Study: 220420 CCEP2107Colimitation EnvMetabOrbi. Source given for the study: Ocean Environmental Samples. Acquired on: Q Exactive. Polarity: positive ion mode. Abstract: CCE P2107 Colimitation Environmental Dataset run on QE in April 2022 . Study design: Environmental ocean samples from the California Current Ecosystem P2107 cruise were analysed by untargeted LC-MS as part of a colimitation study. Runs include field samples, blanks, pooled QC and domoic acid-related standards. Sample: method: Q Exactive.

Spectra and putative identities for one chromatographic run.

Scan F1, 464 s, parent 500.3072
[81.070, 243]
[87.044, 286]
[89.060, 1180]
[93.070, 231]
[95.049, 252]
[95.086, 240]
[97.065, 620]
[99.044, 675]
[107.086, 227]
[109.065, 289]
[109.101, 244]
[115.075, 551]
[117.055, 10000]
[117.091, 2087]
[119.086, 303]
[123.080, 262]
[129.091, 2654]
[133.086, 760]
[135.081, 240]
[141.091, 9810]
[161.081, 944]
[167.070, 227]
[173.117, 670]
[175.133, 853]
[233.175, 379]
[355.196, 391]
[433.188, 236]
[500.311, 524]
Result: C22H46NO11+; most likely C22H42O11 as [M+NH4]+. No structure assigned. Likely class: Carboxylic acids and derivatives.

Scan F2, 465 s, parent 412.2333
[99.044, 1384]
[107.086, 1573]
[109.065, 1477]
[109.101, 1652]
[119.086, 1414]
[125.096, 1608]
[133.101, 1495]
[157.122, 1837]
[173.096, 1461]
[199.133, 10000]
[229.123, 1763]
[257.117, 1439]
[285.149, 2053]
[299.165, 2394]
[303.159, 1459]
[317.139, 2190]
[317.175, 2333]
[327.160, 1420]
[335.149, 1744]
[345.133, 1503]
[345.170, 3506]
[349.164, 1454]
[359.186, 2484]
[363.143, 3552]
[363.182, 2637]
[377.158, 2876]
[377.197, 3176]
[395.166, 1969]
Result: C21H34NO7+; most likely C21H30O7 as [M+NH4]+. No structure assigned.

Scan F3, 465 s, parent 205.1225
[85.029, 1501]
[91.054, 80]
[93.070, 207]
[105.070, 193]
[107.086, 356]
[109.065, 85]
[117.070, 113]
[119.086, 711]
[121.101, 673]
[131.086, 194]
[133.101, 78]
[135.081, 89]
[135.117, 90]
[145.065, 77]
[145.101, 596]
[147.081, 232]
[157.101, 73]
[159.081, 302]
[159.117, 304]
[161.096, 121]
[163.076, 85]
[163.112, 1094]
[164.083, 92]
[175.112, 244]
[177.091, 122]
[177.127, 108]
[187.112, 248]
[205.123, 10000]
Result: The ion is C13H17O2+.

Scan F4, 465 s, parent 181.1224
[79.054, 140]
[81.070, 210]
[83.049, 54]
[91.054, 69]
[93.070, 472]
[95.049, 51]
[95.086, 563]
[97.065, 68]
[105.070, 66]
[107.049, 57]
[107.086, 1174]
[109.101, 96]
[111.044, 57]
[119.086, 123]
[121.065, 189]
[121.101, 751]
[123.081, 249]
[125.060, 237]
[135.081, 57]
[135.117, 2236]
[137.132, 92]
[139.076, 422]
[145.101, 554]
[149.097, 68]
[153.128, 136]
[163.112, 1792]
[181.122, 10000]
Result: Dihydroactinidiolide, C11H16O2, [M+H]+, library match (level 2). SMILES CC1(C)CCCC2(C)OC(=O)C=C12

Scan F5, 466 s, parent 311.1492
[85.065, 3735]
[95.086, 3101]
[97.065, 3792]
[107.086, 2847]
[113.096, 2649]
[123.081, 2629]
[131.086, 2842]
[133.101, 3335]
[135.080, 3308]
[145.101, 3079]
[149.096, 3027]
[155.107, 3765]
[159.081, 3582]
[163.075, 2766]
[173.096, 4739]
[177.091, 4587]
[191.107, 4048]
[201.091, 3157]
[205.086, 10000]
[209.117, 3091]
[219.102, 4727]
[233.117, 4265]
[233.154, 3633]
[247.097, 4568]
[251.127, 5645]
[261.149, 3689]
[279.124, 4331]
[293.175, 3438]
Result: C16H23O6+; most likely C16H22O6 as [M+H]+. No structure assigned.
Candidates for C16H22O6 [M+H]+, with the chance of each: COC(=O)CCc1oc(CCCC(C)=O)c(C)c1C(=O)OC: 0.13 | trimethyl 6,7-dimethylidenecyclooctane-1,1,4-tricarboxylate, C=C1CC(C(=O)OC)CCC(C(=O)OC)(C(=O)OC)CC1=C: 0.03 | other: 0.84
